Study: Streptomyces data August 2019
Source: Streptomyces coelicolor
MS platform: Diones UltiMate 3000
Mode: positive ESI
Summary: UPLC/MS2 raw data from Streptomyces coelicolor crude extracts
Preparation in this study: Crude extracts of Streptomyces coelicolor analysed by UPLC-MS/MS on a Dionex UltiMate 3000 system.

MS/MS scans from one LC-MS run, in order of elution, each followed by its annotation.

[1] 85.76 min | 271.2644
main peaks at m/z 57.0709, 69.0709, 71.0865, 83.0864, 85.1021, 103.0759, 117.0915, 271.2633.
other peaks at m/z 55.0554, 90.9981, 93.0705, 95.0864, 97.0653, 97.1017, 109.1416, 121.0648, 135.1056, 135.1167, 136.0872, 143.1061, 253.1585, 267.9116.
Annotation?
C17H35O2+; most likely C17H34O2 as [M+H]+. No structure assigned. Class: Fatty Acyls. Estimated probability 0.94.
Assigned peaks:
55.0554 C4H7+
57.0709 C4H9+
69.0709 C5H9+
71.0865 C5H11+
83.0864 C6H11+
85.1021 C6H13+
93.0705 C7H9+
95.0864 C7H11+
97.0653 C6H9O+
97.1017 C7H13+
103.0759 C5H11O2+
117.0915 C6H13O2+
135.1167 C10H15+
271.2633 precursor
Possible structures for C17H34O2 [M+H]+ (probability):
Methyl hexadecanoate, CCCCCCCCCCCCCCCC(=O)OC 0.36
something else 0.64

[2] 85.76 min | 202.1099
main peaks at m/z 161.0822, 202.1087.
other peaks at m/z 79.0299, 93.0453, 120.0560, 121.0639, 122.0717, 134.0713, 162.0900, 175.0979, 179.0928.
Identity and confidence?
Composition C10H12N5+; not identified further. Estimated probability 0.99.
Assigned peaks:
79.0299 C4H3N2+
120.0560 C6H6N3+ (C4H6N2 lost)
134.0713 C7H8N3+ (C3H4N2 lost)
161.0822 C8H9N4+ (C2H3N lost)
175.0979 C9H11N4+ (HCN lost)
202.1087 precursor

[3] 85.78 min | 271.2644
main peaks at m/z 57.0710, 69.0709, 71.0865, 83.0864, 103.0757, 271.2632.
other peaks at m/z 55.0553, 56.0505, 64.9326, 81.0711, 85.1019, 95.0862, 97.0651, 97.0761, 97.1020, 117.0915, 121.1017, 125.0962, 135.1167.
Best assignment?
C17H35O2+; most likely C17H34O2 as [M+H]+. No structure assigned. Class: Fatty Acyls. Estimated probability 0.96.
Assigned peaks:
55.0553 C4H7+
57.0710 C4H9+
69.0709 C5H9+
71.0865 C5H11+
81.0711 C6H9+
83.0864 C6H11+
85.1019 C6H13+
95.0862 C7H11+
97.0651 C6H9O+
97.1020 C7H13+
103.0757 C5H11O2+
117.0915 C6H13O2+
121.1017 C9H13+
125.0962 C8H13O+
135.1167 C10H15+
271.2632 precursor
Possible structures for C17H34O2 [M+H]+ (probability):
Methyl hexadecanoate, CCCCCCCCCCCCCCCC(=O)OC 0.37
something else 0.63

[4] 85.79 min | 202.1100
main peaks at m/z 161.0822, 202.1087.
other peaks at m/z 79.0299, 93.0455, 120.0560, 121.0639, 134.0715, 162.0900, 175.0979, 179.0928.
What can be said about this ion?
Composition C10H12N5+; not identified further. Estimated probability 0.99.
Assigned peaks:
79.0299 C4H3N2+
120.0560 C6H6N3+ (C4H6N2 lost)
134.0715 C7H8N3+ (C3H4N2 lost)
161.0822 C8H9N4+ (C2H3N lost)
202.1087 precursor

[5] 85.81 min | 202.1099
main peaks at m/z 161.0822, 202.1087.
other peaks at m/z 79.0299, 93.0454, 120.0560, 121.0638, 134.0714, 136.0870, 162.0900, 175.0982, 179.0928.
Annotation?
Composition C10H12N5+; not identified further. Estimated probability 0.99.
Assigned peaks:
120.0560 C6H6N3+ (C4H6N2 lost)
134.0714 C7H8N3+ (C3H4N2 lost)
161.0822 C8H9N4+ (C2H3N lost)
175.0982 C9H11N4+ (HCN lost)
202.1087 precursor

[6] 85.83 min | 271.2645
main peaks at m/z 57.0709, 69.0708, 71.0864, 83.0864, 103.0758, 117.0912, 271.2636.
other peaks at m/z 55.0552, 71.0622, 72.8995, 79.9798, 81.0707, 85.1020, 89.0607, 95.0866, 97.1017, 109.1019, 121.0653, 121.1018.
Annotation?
C17H35O2+; most likely C17H34O2 as [M+H]+. No structure assigned. Class: Fatty Acyls. Estimated probability 0.95.
Assigned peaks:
55.0552 C4H7+
57.0709 C4H9+
69.0708 C5H9+
71.0864 C5H11+
81.0707 C6H9+
83.0864 C6H11+
85.1020 C6H13+
95.0866 C7H11+
97.1017 C7H13+
103.0758 C5H11O2+
109.1019 C8H13+
117.0912 C6H13O2+
121.1018 C9H13+
271.2636 precursor
Possible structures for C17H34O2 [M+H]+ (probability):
Methyl hexadecanoate, CCCCCCCCCCCCCCCC(=O)OC 0.37
something else 0.63

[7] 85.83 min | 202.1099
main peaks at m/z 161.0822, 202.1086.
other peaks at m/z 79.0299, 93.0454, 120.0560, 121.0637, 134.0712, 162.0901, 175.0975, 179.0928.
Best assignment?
Composition C10H12N5+; not identified further. Estimated probability 0.99.
Assigned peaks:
79.0299 C4H3N2+
120.0560 C6H6N3+ (C4H6N2 lost)
134.0712 C7H8N3+ (C3H4N2 lost)
161.0822 C8H9N4+ (C2H3N lost)
202.1086 precursor

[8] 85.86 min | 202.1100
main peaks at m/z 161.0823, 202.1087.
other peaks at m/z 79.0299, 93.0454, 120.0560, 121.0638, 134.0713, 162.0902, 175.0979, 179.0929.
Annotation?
Composition C10H12N5+; not identified further. Estimated probability 0.99.
Assigned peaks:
79.0299 C4H3N2+
120.0560 C6H6N3+ (C4H6N2 lost)
134.0713 C7H8N3+ (C3H4N2 lost)
161.0823 C8H9N4+ (C2H3N lost)
175.0979 C9H11N4+ (HCN lost)
202.1087 precursor

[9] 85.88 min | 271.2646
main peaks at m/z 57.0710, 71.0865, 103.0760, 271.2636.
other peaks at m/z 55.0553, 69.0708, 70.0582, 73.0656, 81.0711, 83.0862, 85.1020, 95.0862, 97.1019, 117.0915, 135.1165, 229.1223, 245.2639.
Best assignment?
C17H35O2+; most likely C17H34O2 as [M+H]+. No structure assigned. Class: Fatty Acyls. Estimated probability 0.95.
Assigned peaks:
55.0553 C4H7+
57.0710 C4H9+
69.0708 C5H9+
71.0865 C5H11+
73.0656 C4H9O+
81.0711 C6H9+
83.0862 C6H11+
85.1020 C6H13+
95.0862 C7H11+
97.1019 C7H13+
103.0760 C5H11O2+
117.0915 C6H13O2+
271.2636 precursor
Possible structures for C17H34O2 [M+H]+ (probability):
Methyl hexadecanoate, CCCCCCCCCCCCCCCC(=O)OC 0.37
something else 0.63

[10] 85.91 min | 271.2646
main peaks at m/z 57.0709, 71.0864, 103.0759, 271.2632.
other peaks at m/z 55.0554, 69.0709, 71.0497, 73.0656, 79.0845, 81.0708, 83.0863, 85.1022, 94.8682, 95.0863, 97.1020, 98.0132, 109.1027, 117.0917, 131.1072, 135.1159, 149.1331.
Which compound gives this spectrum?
C17H35O2+; most likely C17H34O2 as [M+H]+. No structure assigned. Class: Fatty Acyls. Estimated probability 0.96.
Assigned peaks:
55.0554 C4H7+
57.0709 C4H9+
69.0709 C5H9+
71.0497 C4H7O+
71.0864 C5H11+
73.0656 C4H9O+
81.0708 C6H9+
83.0863 C6H11+
85.1022 C6H13+
95.0863 C7H11+
97.1020 C7H13+
103.0759 C5H11O2+
109.1027 C8H13+
117.0917 C6H13O2+
131.1072 C7H15O2+
149.1331 C11H17+
271.2632 precursor
Possible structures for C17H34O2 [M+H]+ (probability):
Methyl hexadecanoate, CCCCCCCCCCCCCCCC(=O)OC 0.37
something else 0.63

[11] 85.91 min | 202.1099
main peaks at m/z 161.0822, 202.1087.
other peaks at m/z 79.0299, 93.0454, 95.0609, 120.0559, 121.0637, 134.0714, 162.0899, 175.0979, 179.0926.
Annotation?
Composition C10H12N5+; not identified further. Estimated probability 0.99.
Assigned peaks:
120.0559 C6H6N3+ (C4H6N2 lost)
134.0714 C7H8N3+ (C3H4N2 lost)
161.0822 C8H9N4+ (C2H3N lost)
175.0979 C9H11N4+ (HCN lost)
202.1087 precursor

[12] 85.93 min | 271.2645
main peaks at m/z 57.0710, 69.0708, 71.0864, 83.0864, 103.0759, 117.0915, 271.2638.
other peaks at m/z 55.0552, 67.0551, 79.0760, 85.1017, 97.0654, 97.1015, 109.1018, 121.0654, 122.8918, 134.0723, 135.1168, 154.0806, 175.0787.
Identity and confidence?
C17H35O2+; most likely C17H34O2 as [M+H]+. No structure assigned. Class: Fatty Acyls. Estimated probability 0.94.
Assigned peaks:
55.0552 C4H7+
57.0710 C4H9+
67.0551 C5H7+
69.0708 C5H9+
71.0864 C5H11+
83.0864 C6H11+
85.1017 C6H13+
97.0654 C6H9O+
97.1015 C7H13+
103.0759 C5H11O2+
109.1018 C8H13+
117.0915 C6H13O2+
135.1168 C10H15+
271.2638 precursor
Possible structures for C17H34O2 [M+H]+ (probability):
Methyl hexadecanoate, CCCCCCCCCCCCCCCC(=O)OC 0.36
something else 0.64

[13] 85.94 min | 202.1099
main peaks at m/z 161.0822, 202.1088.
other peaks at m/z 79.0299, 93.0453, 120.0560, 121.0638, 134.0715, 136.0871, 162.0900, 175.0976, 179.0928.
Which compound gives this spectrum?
Composition C10H12N5+; not identified further. Estimated probability 0.99.
Assigned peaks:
79.0299 C4H3N2+
120.0560 C6H6N3+ (C4H6N2 lost)
134.0715 C7H8N3+ (C3H4N2 lost)
161.0822 C8H9N4+ (C2H3N lost)
202.1088 precursor

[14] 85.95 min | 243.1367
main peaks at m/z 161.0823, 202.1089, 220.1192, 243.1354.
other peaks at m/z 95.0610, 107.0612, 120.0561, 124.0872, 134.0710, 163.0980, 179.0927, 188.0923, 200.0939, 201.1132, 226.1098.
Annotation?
Composition C12H15N6+; not identified further. Another ion of the same compound would help confirm this. Estimated probability 0.97.
Assigned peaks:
120.0561 C6H6N3+
161.0823 C8H9N4+ (C4H6N2 lost)
202.1089 C10H12N5+ (C2H3N lost)
243.1354 precursor

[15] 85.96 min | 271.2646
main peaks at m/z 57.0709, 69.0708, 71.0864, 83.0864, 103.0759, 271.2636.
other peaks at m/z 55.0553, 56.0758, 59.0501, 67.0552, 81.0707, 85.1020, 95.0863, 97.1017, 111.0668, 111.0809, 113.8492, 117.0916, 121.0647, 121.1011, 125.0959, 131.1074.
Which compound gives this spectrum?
C17H35O2+; most likely C17H34O2 as [M+H]+. No structure assigned. Class: Fatty Acyls. Estimated probability 0.96.
Assigned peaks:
55.0553 C4H7+
57.0709 C4H9+
59.0501 C3H7O+
67.0552 C5H7+
69.0708 C5H9+
71.0864 C5H11+
81.0707 C6H9+
83.0864 C6H11+
85.1020 C6H13+
95.0863 C7H11+
97.1017 C7H13+
103.0759 C5H11O2+
111.0809 C7H11O+
117.0916 C6H13O2+
121.1011 C9H13+
125.0959 C8H13O+
131.1074 C7H15O2+
271.2636 precursor
Possible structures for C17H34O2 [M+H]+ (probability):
Methyl hexadecanoate, CCCCCCCCCCCCCCCC(=O)OC 0.37
something else 0.63

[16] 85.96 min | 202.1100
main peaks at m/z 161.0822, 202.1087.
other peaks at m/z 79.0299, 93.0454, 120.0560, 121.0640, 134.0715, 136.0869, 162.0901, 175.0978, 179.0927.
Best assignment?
Composition C10H12N5+; not identified further. Estimated probability 0.99.
Assigned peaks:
120.0560 C6H6N3+ (C4H6N2 lost)
134.0715 C7H8N3+ (C3H4N2 lost)
161.0822 C8H9N4+ (C2H3N lost)
202.1087 precursor

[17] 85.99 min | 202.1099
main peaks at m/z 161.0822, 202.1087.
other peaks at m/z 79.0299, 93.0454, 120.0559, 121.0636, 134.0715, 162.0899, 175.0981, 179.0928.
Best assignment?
Composition C10H12N5+; not identified further. Estimated probability 0.99.
Assigned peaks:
79.0299 C4H3N2+
120.0559 C6H6N3+ (C4H6N2 lost)
161.0822 C8H9N4+ (C2H3N lost)
202.1087 precursor

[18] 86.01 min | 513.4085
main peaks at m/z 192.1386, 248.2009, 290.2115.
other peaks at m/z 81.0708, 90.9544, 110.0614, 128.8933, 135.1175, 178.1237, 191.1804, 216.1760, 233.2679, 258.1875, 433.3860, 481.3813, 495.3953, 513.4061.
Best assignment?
Not annotated.

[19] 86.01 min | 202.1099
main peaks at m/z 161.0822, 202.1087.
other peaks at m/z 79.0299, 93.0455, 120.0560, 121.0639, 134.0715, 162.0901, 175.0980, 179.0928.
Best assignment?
Composition C10H12N5+; not identified further. Estimated probability 0.99.
Assigned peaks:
79.0299 C4H3N2+
120.0560 C6H6N3+ (C4H6N2 lost)
134.0715 C7H8N3+ (C3H4N2 lost)
161.0822 C8H9N4+ (C2H3N lost)
175.0980 C9H11N4+ (HCN lost)
202.1087 precursor

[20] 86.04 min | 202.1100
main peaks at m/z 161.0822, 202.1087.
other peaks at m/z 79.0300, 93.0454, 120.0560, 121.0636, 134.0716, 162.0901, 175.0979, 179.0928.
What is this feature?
Composition C10H12N5+; not identified further. Estimated probability 0.99.
Assigned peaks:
79.0300 C4H3N2+
120.0560 C6H6N3+ (C4H6N2 lost)
134.0716 C7H8N3+ (C3H4N2 lost)
161.0822 C8H9N4+ (C2H3N lost)
175.0979 C9H11N4+ (HCN lost)
202.1087 precursor

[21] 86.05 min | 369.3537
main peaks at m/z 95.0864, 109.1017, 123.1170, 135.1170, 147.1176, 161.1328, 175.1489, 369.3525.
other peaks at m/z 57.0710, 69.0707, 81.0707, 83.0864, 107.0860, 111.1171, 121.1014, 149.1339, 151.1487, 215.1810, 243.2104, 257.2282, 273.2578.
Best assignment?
Composition C27H45+; not identified further. Class: Steroids and steroid derivatives. Estimated probability 1.00.
Assigned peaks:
57.0710 C4H9+
69.0707 C5H9+
81.0707 C6H9+
83.0864 C6H11+
95.0864 C7H11+
107.0860 C8H11+
109.1017 C8H13+
111.1171 C8H15+
121.1014 C9H13+
123.1170 C9H15+
135.1170 C10H15+
147.1176 C11H15+
149.1339 C11H17+
151.1487 C11H19+
161.1328 C12H17+
175.1489 C13H19+
215.1810 C16H23+
257.2282 C19H29+
369.3525 precursor
Possible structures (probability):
Cholestan-3-One, CC(C)CCCC(C)C1CCC2C3CCC4CC(=O)CCC4(C)C3CCC12C as [M+H-H2O]+ 0.18
5-beta-cholestan-3-beta,6-beta-diol, CC(C)CCCC(C)C1CCC2C3CC(O)C4CC(O)CCC4(C)C3CCC12C as [M+H-2H2O]+ 0.07
5beta-cholestane-3alpha,7alpha-diol, CC(C)CCCC(C)C1CCC2C3C(O)CC4CC(O)CCC4(C)C3CCC12C as [M+H-2H2O]+ 0.06
5alpha-Hydroxycholesterol, CC(C)CCCC(C)C1CCC2C3CCC4(O)CC(O)CCC4(C)C3CCC12C as [M+H-2H2O]+ 0.06
CC(C)CCCC(C)C1CCC2C3CCC4CC(O)CC(O)C4(C)C3CCC12C as [M+H-2H2O]+ 0.05
something else 0.58

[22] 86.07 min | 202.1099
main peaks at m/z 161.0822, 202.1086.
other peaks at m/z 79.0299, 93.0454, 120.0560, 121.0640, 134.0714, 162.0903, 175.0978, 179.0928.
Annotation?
Composition C10H12N5+; not identified further. Estimated probability 0.99.
Assigned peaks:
79.0299 C4H3N2+
120.0560 C6H6N3+ (C4H6N2 lost)
134.0714 C7H8N3+ (C3H4N2 lost)
161.0822 C8H9N4+ (C2H3N lost)
202.1086 precursor
